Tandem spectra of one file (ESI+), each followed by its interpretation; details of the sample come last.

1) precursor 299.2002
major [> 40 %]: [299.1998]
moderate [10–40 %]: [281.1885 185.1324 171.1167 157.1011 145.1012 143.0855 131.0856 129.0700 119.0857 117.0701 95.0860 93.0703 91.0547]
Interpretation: Ion formula C20H27O2+; adduct and structure open. tR 9.7 min.
Assigned peaks: 299.1998 precursor; 185.1324 C14H17+; 171.1167 C13H15+; 157.1011 C12H13+; 145.1012 C11H13+; 143.0855 C11H11+; 131.0856 C10H11+; 129.0700 C10H9+; 119.0857 C9H11+; 117.0701 C9H9+; 95.0860 C7H11+; 93.0703 C7H9+; 91.0547 C7H7+

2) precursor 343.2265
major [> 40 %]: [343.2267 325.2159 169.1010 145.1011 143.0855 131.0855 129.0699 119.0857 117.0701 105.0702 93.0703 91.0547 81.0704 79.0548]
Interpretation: Ion formula C22H31O3+; adduct and structure open. tR 9.7 min.
Assigned peaks: 343.2267 precursor; 325.2159 C22H29O2+ (loss of H2O); 169.1010 C13H13+; 145.1011 C11H13+; 143.0855 C11H11+; 131.0855 C10H11+; 129.0699 C10H9+; 119.0857 C9H11+; 117.0701 C9H9+; 105.0702 C8H9+; 93.0703 C7H9+; 91.0547 C7H7+; 81.0704 C6H9+; 79.0548 C6H7+

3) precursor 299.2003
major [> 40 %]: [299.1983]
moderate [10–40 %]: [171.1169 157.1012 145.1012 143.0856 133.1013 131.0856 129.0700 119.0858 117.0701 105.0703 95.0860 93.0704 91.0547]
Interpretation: [M+H]+ of C20H26O2. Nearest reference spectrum Norethindrone, C#CC1(O)CCC2C3CCC4=CC(=O)CCC4C3CCC21C; the fit is partial, so an isomer is as likely. Ambiguous: C#CC1(O)CCC2C3CC=C4CC(=O)CCC4C3CCC21C fits too. (Steroids and steroid derivatives). tR 10.1 min.
Assigned peaks: 299.1983 precursor; 171.1169 C13H15+; 157.1012 C12H13+; 145.1012 C11H13+; 143.0856 C11H11+; 133.1013 C10H13+; 131.0856 C10H11+; 129.0700 C10H9+; 119.0858 C9H11+; 117.0701 C9H9+; 105.0703 C8H9+; 95.0860 C7H11+; 93.0704 C7H9+; 91.0547 C7H7+

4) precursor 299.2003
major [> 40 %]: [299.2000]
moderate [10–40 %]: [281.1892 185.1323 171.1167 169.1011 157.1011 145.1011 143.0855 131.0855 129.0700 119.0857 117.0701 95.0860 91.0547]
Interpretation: Ion formula C20H27O2+; adduct and structure open. tR 9.8 min.
Assigned peaks: 299.2000 precursor; 281.1892 C20H25O+ (loss of H2O); 185.1323 C14H17+; 171.1167 C13H15+; 169.1011 C13H13+; 157.1011 C12H13+; 145.1011 C11H13+; 143.0855 C11H11+; 131.0855 C10H11+; 129.0700 C10H9+; 119.0857 C9H11+; 117.0701 C9H9+; 95.0860 C7H11+; 91.0547 C7H7+

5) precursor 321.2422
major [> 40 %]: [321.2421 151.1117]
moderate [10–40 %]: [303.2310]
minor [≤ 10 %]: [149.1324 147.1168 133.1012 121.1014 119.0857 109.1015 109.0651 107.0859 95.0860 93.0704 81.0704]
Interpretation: Ion C20H33O3+, likely [M+H]+ of C20H32O3; structure open. tR 10.3 min.
Assigned peaks: 321.2421 precursor; 151.1117 C10H15O+; 149.1324 C11H17+; 147.1168 C11H15+; 133.1012 C10H13+; 121.1014 C9H13+; 119.0857 C9H11+; 109.1015 C8H13+; 109.0651 C7H9O+; 107.0859 C8H11+; 95.0860 C7H11+; 93.0704 C7H9+; 81.0704 C6H9+
Ranked candidates for C20H32O3 [M+H]+: 11-(3,4-dimethyl-5-propylfuran-2-yl)undec-10-enoic acid, CCCc1oc(C=CCCCCCCCCC(=O)O)c(C)c1C, p=35%; 6-Oxocativic acid, CC1=CC(=O)C2C(C)(C)CCCC2(C)C1CCC(C)CC(=O)O, p=16%; not listed, p=49%

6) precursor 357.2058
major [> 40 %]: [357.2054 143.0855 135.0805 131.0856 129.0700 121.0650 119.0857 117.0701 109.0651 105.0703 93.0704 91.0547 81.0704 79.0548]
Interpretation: Ion formula C22H29O4+; adduct and structure open. tR 10.0 min.
Assigned peaks: 357.2054 precursor; 143.0855 C11H11+; 135.0805 C9H11O+; 131.0856 C10H11+; 129.0700 C10H9+; 121.0650 C8H9O+; 119.0857 C9H11+; 117.0701 C9H9+; 109.0651 C7H9O+; 105.0703 C8H9+; 93.0704 C7H9+; 91.0547 C7H7+; 81.0704 C6H9+; 79.0548 C6H7+

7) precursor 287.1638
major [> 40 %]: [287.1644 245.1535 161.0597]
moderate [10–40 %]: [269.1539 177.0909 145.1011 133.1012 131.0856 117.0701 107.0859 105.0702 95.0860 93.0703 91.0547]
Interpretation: Ion formula C18H23O3+; adduct and structure open. tR 9.7 min.
Assigned peaks: 287.1644 precursor; 269.1539 C18H21O2+ (loss of H2O); 245.1535 C16H21O2+ (loss of C2H2O); 177.0909 C11H13O2+; 161.0597 C10H9O2+; 145.1011 C11H13+; 133.1012 C10H13+; 131.0856 C10H11+; 117.0701 C9H9+; 107.0859 C8H11+; 105.0702 C8H9+; 95.0860 C7H11+; 93.0703 C7H9+; 91.0547 C7H7+

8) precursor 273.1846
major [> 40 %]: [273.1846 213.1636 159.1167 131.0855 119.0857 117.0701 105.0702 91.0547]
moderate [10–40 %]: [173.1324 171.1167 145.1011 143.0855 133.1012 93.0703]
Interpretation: Ion formula C18H25O2+; adduct and structure open. tR 9.8 min.
Assigned peaks: 273.1846 precursor; 213.1636 C16H21+ (loss of C2H4O2); 173.1324 C13H17+; 171.1167 C13H15+; 159.1167 C12H15+; 145.1011 C11H13+; 143.0855 C11H11+; 133.1012 C10H13+; 131.0855 C10H11+; 119.0857 C9H11+; 117.0701 C9H9+; 105.0702 C8H9+; 93.0703 C7H9+; 91.0547 C7H7+

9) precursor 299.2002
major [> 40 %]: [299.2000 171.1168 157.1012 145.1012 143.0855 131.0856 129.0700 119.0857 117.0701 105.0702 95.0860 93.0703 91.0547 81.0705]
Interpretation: Ion formula C20H27O2+; adduct and structure open. tR 10.0 min.
Assigned peaks: 299.2000 precursor; 171.1168 C13H15+; 157.1012 C12H13+; 145.1012 C11H13+; 143.0855 C11H11+; 131.0856 C10H11+; 129.0700 C10H9+; 119.0857 C9H11+; 117.0701 C9H9+; 105.0702 C8H9+; 95.0860 C7H11+; 93.0703 C7H9+; 91.0547 C7H7+; 81.0705 C6H9+

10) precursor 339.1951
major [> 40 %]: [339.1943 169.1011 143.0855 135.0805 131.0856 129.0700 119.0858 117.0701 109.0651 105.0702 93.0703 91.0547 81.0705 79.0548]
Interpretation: Ion formula C22H27O3+; adduct and structure open. tR 10.0 min.
Assigned peaks: 339.1943 precursor; 169.1011 C13H13+; 143.0855 C11H11+; 135.0805 C9H11O+; 131.0856 C10H11+; 129.0700 C10H9+; 119.0858 C9H11+; 117.0701 C9H9+; 109.0651 C7H9O+; 105.0702 C8H9+; 93.0703 C7H9+; 91.0547 C7H7+; 81.0705 C6H9+; 79.0548 C6H7+

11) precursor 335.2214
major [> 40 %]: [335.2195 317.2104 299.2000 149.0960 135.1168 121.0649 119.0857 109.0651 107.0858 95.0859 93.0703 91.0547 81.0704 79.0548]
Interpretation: Ion C20H31O4+, likely [M+H]+ of C20H30O4; structure open. tR 9.7 min.
Assigned peaks: 335.2195 precursor; 317.2104 C20H29O3+ (loss of H2O); 299.2000 C20H27O2+ (loss of 2 H2O); 149.0960 C10H13O+; 135.1168 C10H15+; 121.0649 C8H9O+; 119.0857 C9H11+; 109.0651 C7H9O+; 107.0858 C8H11+; 95.0859 C7H11+; 93.0703 C7H9+; 91.0547 C7H7+; 81.0704 C6H9+; 79.0548 C6H7+

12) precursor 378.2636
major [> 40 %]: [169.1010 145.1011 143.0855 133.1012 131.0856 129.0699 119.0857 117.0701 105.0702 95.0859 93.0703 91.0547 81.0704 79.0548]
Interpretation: Ion formula C22H36NO4+; adduct and structure open. tR 9.9 min.
Assigned peaks: 169.1010 C13H13+; 145.1011 C11H13+; 143.0855 C11H11+; 133.1012 C10H13+; 131.0856 C10H11+; 129.0699 C10H9+; 119.0857 C9H11+; 117.0701 C9H9+; 105.0702 C8H9+; 95.0859 C7H11+; 93.0703 C7H9+; 91.0547 C7H7+; 81.0704 C6H9+; 79.0548 C6H7+

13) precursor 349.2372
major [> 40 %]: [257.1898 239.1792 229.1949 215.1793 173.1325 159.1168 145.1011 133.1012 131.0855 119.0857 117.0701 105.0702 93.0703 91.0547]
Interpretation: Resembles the [M+H-H2O]+ spectrum of FA 20:4;O (m/z 303.2319); the precursor differs by +CH2O2. That gives C21H33O4+. Treat the relationship as a lead only. tR 9.7 min.
Assigned peaks: 257.1898 C18H25O+ (loss of C3H8O3); 173.1325 C13H17+; 159.1168 C12H15+; 145.1011 C11H13+; 133.1012 C10H13+; 131.0855 C10H11+; 119.0857 C9H11+; 117.0701 C9H9+; 105.0702 C8H9+; 93.0703 C7H9+; 91.0547 C7H7+

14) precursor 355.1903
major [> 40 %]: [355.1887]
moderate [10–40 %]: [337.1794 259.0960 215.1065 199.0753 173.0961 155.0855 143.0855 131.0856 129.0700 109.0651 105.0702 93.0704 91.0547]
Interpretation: Ion formula C22H27O4+; adduct and structure open. tR 9.9 min.
Assigned peaks: 355.1887 precursor; 337.1794 C22H25O3+ (loss of H2O); 259.0960 C15H15O4+ (loss of C7H12); 215.1065 C14H15O2+; 199.0753 C13H11O2+; 173.0961 C12H13O+; 155.0855 C12H11+; 143.0855 C11H11+; 131.0856 C10H11+; 129.0700 C10H9+; 109.0651 C7H9O+; 105.0702 C8H9+; 93.0704 C7H9+; 91.0547 C7H7+

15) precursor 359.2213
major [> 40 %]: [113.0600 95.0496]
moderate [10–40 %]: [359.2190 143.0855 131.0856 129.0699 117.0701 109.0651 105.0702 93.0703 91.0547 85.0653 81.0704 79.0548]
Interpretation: Ion formula C22H31O4+; adduct and structure open. tR 9.6 min.
Assigned peaks: 359.2190 precursor; 143.0855 C11H11+; 131.0856 C10H11+; 129.0699 C10H9+; 117.0701 C9H9+; 113.0600 C6H9O2+; 109.0651 C7H9O+; 105.0702 C8H9+; 95.0496 C6H7O+; 93.0703 C7H9+; 91.0547 C7H7+; 85.0653 C5H9O+; 81.0704 C6H9+; 79.0548 C6H7+

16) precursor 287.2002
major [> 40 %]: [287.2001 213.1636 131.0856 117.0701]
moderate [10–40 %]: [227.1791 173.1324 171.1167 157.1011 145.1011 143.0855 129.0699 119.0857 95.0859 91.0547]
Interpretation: Ion formula C19H27O2+; adduct and structure open. tR 10.3 min.
Assigned peaks: 287.2001 precursor; 227.1791 C17H23+ (loss of C2H4O2); 213.1636 C16H21+ (loss of C3H6O2); 173.1324 C13H17+; 171.1167 C13H15+; 157.1011 C12H13+; 145.1011 C11H13+; 143.0855 C11H11+; 131.0856 C10H11+; 129.0699 C10H9+; 119.0857 C9H11+; 117.0701 C9H9+; 95.0859 C7H11+; 91.0547 C7H7+

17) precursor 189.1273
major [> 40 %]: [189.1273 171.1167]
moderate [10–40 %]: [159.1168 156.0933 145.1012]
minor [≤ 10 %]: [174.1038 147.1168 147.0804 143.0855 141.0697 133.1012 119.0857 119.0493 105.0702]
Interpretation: Ion formula C13H17O+; adduct and structure open. tR 9.8 min.
Assigned peaks: 189.1273 precursor; 171.1167 C13H15+ (loss of H2O); 159.1168 C12H15+ (loss of CH2O); 156.0933 C12H12+•; 147.1168 C11H15+ (loss of C2H2O); 147.0804 C10H11O+ (loss of C3H6); 145.1012 C11H13+ (loss of C2H4O); 143.0855 C11H11+ (loss of C2H6O); 119.0857 C9H11+ (loss of C4H6O); 119.0493 C8H7O+ (loss of C5H10); 105.0702 C8H9+ (loss of C5H8O)

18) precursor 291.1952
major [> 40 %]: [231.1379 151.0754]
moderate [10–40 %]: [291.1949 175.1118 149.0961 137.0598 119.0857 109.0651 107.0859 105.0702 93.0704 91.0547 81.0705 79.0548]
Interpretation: Ion formula C18H27O3+; adduct and structure open. tR 10.0 min.
Assigned peaks: 291.1949 precursor; 231.1379 C15H19O2+ (loss of C3H8O); 175.1118 C12H15O+; 151.0754 C9H11O2+; 149.0961 C10H13O+; 137.0598 C8H9O2+; 119.0857 C9H11+; 109.0651 C7H9O+; 107.0859 C8H11+; 105.0702 C8H9+; 93.0704 C7H9+; 91.0547 C7H7+; 81.0705 C6H9+; 79.0548 C6H7+

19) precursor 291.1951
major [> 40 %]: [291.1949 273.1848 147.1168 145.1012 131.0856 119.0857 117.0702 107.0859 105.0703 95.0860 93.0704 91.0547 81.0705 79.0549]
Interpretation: Ion formula C18H27O3+; adduct and structure open. tR 10.1 min.
Assigned peaks: 291.1949 precursor; 273.1848 C18H25O2+ (loss of H2O); 147.1168 C11H15+; 145.1012 C11H13+; 131.0856 C10H11+; 119.0857 C9H11+; 117.0702 C9H9+; 107.0859 C8H11+; 105.0703 C8H9+; 95.0860 C7H11+; 93.0704 C7H9+; 91.0547 C7H7+; 81.0705 C6H9+; 79.0549 C6H7+

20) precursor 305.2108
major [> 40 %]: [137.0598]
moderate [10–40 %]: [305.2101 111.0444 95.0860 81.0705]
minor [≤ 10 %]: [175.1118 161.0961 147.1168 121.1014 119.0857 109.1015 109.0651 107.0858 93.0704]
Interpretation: Ion formula C19H29O3+; adduct and structure open. tR 9.7 min.
Assigned peaks: 305.2101 precursor; 175.1118 C12H15O+; 161.0961 C11H13O+; 147.1168 C11H15+; 137.0598 C8H9O2+; 121.1014 C9H13+; 119.0857 C9H11+; 111.0444 C6H7O2+; 109.1015 C8H13+; 109.0651 C7H9O+; 107.0858 C8H11+; 95.0860 C7H11+; 93.0704 C7H9+; 81.0705 C6H9+

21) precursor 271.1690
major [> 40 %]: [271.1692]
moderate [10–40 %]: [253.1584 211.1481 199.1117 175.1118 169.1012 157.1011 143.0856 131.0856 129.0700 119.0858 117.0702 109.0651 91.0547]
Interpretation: Ion formula C18H23O2+; adduct and structure open. tR 9.7 min.
Assigned peaks: 271.1692 precursor; 253.1584 C18H21O+ (loss of H2O); 211.1481 C16H19+ (loss of C2H4O2); 199.1117 C14H15O+ (loss of C4H8O); 175.1118 C12H15O+ (loss of C6H8O); 169.1012 C13H13+; 157.1011 C12H13+; 143.0856 C11H11+; 131.0856 C10H11+; 129.0700 C10H9+; 119.0858 C9H11+; 117.0702 C9H9+; 109.0651 C7H9O+; 91.0547 C7H7+

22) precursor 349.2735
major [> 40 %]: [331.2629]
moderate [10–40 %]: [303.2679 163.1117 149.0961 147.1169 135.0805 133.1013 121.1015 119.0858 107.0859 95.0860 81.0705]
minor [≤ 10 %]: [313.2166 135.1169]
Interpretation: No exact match. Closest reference: FA 18:2;O3 ([M+H-2H2O]+ 293.2111), shifted by +56.0626 (+C4H8). That gives C22H37O3+. The scaffold is a hypothesis. tR 10.2 min.
Assigned peaks: 331.2629 C22H35O2+ (loss of H2O); 303.2679 C21H35O+ (loss of CH2O2); 163.1117 C11H15O+; 149.0961 C10H13O+; 147.1169 C11H15+; 135.1169 C10H15+; 135.0805 C9H11O+; 133.1013 C10H13+; 121.1015 C9H13+; 119.0858 C9H11+; 107.0859 C8H11+; 95.0860 C7H11+; 81.0705 C6H9+

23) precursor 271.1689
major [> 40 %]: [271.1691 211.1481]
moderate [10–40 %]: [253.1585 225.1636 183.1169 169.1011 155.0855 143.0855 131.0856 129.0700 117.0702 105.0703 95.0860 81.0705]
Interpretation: Ion formula C18H23O2+; adduct and structure open. tR 10.3 min.
Assigned peaks: 271.1691 precursor; 253.1585 C18H21O+ (loss of H2O); 225.1636 C17H21+ (loss of CH2O2); 211.1481 C16H19+ (loss of C2H4O2); 183.1169 C14H15+ (loss of C4H8O2); 169.1011 C13H13+; 155.0855 C12H11+; 143.0855 C11H11+; 131.0856 C10H11+; 129.0700 C10H9+; 117.0702 C9H9+; 105.0703 C8H9+; 95.0860 C7H11+; 81.0705 C6H9+

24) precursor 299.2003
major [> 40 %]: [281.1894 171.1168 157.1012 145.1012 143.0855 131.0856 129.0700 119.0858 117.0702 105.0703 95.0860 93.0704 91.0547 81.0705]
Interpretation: Level 3: C20H26O2 | [M+H]+ | norethindrone or isomer | C#CC1(O)CCC2C3CC=C4CC(=O)CCC4C3CCC21C Ambiguous: C#CC1(O)CCC2C3CCC4=CC(=O)CCC4C3CCC21C fits too. tR 10.2 min.
Assigned peaks: 281.1894 C20H25O+ (loss of H2O); 171.1168 C13H15+; 157.1012 C12H13+; 145.1012 C11H13+; 143.0855 C11H11+; 131.0856 C10H11+; 129.0700 C10H9+; 119.0858 C9H11+; 117.0702 C9H9+; 105.0703 C8H9+; 95.0860 C7H11+; 93.0704 C7H9+; 91.0547 C7H7+; 81.0705 C6H9+

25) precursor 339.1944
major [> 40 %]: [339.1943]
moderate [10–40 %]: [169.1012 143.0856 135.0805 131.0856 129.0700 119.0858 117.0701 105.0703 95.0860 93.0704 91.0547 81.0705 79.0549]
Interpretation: Ion formula C22H27O3+; adduct and structure open. tR 10.1 min.
Assigned peaks: 339.1943 precursor; 169.1012 C13H13+; 143.0856 C11H11+; 135.0805 C9H11O+; 131.0856 C10H11+; 129.0700 C10H9+; 119.0858 C9H11+; 117.0701 C9H9+; 105.0703 C8H9+; 95.0860 C7H11+; 93.0704 C7H9+; 91.0547 C7H7+; 81.0705 C6H9+; 79.0549 C6H7+

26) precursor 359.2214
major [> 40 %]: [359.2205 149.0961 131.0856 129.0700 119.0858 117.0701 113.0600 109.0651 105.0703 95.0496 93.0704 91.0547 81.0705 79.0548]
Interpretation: Ion C22H31O4+, likely [M+H]+ of C22H30O4; structure open. tR 9.9 min.
Assigned peaks: 359.2205 precursor; 149.0961 C10H13O+; 131.0856 C10H11+; 129.0700 C10H9+; 119.0858 C9H11+; 117.0701 C9H9+; 113.0600 C6H9O2+; 109.0651 C7H9O+; 105.0703 C8H9+; 95.0496 C6H7O+; 93.0704 C7H9+; 91.0547 C7H7+; 81.0705 C6H9+; 79.0548 C6H7+
Ranked candidates for C22H30O4 [M+H]+: Canrenoic acid, CC12CCC(=O)C=C1C=CC1C2CCC2(C)C1CCC2(O)CCC(=O)O, p=23%; 13-epi-13-J4-NeuroP, CCC1C(=O)C=CC1C=CC(O)CC=CCC=CCC=CCCC(=O)O, p=4%; not listed, p=73%

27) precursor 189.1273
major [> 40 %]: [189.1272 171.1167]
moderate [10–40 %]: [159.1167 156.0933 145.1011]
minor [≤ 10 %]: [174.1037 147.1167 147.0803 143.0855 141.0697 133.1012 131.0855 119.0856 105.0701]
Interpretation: Ion formula C13H17O+; adduct and structure open. tR 9.7 min.
Assigned peaks: 189.1272 precursor; 171.1167 C13H15+ (loss of H2O); 159.1167 C12H15+ (loss of CH2O); 156.0933 C12H12+•; 147.1167 C11H15+ (loss of C2H2O); 147.0803 C10H11O+ (loss of C3H6); 145.1011 C11H13+ (loss of C2H4O); 143.0855 C11H11+ (loss of C2H6O); 133.1012 C10H13+ (loss of C3H4O); 119.0856 C9H11+ (loss of C4H6O); 105.0701 C8H9+ (loss of C5H8O)

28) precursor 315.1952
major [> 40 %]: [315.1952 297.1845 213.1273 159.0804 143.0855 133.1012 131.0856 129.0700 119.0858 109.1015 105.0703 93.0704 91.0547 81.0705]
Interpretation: Ion formula C20H27O3+; adduct and structure open. tR 9.8 min.
Assigned peaks: 315.1952 precursor; 297.1845 C20H25O2+ (loss of H2O); 213.1273 C15H17O+; 159.0804 C11H11O+; 143.0855 C11H11+; 133.1012 C10H13+; 131.0856 C10H11+; 129.0700 C10H9+; 119.0858 C9H11+; 109.1015 C8H13+; 105.0703 C8H9+; 93.0704 C7H9+; 91.0547 C7H7+; 81.0705 C6H9+

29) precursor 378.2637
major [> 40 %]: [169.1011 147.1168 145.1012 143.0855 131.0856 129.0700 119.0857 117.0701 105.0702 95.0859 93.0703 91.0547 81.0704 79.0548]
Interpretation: Ion formula C22H36NO4+; adduct and structure open. tR 9.8 min.
Assigned peaks: 169.1011 C13H13+; 147.1168 C11H15+; 145.1012 C11H13+; 143.0855 C11H11+; 131.0856 C10H11+; 129.0700 C10H9+; 119.0857 C9H11+; 117.0701 C9H9+; 105.0702 C8H9+; 95.0859 C7H11+; 93.0703 C7H9+; 91.0547 C7H7+; 81.0704 C6H9+; 79.0548 C6H7+

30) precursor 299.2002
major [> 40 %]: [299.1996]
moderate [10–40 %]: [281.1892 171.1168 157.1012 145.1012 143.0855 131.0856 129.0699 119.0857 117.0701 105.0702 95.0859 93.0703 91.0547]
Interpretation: Ion formula C20H27O2+; adduct and structure open. tR 9.9 min.
Assigned peaks: 299.1996 precursor; 281.1892 C20H25O+ (loss of H2O); 171.1168 C13H15+; 157.1012 C12H13+; 145.1012 C11H13+; 143.0855 C11H11+; 131.0856 C10H11+; 129.0699 C10H9+; 119.0857 C9H11+; 117.0701 C9H9+; 105.0702 C8H9+; 95.0859 C7H11+; 93.0703 C7H9+; 91.0547 C7H7+

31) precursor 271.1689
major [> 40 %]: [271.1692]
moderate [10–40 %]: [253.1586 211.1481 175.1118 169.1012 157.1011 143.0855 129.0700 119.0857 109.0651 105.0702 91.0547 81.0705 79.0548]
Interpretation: Ion formula C18H23O2+; adduct and structure open. tR 9.8 min.
Assigned peaks: 271.1692 precursor; 253.1586 C18H21O+ (loss of H2O); 211.1481 C16H19+ (loss of C2H4O2); 175.1118 C12H15O+ (loss of C6H8O); 169.1012 C13H13+; 157.1011 C12H13+; 143.0855 C11H11+; 129.0700 C10H9+; 119.0857 C9H11+; 109.0651 C7H9O+; 105.0702 C8H9+; 91.0547 C7H7+; 81.0705 C6H9+; 79.0548 C6H7+

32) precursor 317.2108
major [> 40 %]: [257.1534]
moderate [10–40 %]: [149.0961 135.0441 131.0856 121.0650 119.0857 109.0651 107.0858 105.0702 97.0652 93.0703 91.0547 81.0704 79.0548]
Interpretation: Ion C20H29O3+, likely [M+H]+ of C20H28O3; structure open. tR 10.3 min.
Assigned peaks: 257.1534 C17H21O2+ (loss of C3H8O); 149.0961 C10H13O+; 135.0441 C8H7O2+; 131.0856 C10H11+; 121.0650 C8H9O+; 119.0857 C9H11+; 109.0651 C7H9O+; 107.0858 C8H11+; 105.0702 C8H9+; 97.0652 C6H9O+; 93.0703 C7H9+; 91.0547 C7H7+; 81.0704 C6H9+; 79.0548 C6H7+

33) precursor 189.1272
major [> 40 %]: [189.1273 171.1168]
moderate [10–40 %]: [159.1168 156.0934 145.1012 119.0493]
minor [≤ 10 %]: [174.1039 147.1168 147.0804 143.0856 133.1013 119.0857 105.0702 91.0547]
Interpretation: Ion formula C13H17O+; adduct and structure open. tR 9.9 min.
Assigned peaks: 189.1273 precursor; 171.1168 C13H15+ (loss of H2O); 159.1168 C12H15+ (loss of CH2O); 156.0934 C12H12+•; 147.1168 C11H15+ (loss of C2H2O); 147.0804 C10H11O+ (loss of C3H6); 145.1012 C11H13+ (loss of C2H4O); 143.0856 C11H11+ (loss of C2H6O); 133.1013 C10H13+ (loss of C3H4O); 119.0857 C9H11+ (loss of C4H6O); 119.0493 C8H7O+ (loss of C5H10); 105.0702 C8H9+ (loss of C5H8O); 91.0547 C7H7+ (loss of C6H10O)

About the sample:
Source given for the study: Lingulodinium
Acquired on: Q Exactive
Method: positive mode
Material: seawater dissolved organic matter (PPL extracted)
Setting: coastal pier, red tide bloom
Project: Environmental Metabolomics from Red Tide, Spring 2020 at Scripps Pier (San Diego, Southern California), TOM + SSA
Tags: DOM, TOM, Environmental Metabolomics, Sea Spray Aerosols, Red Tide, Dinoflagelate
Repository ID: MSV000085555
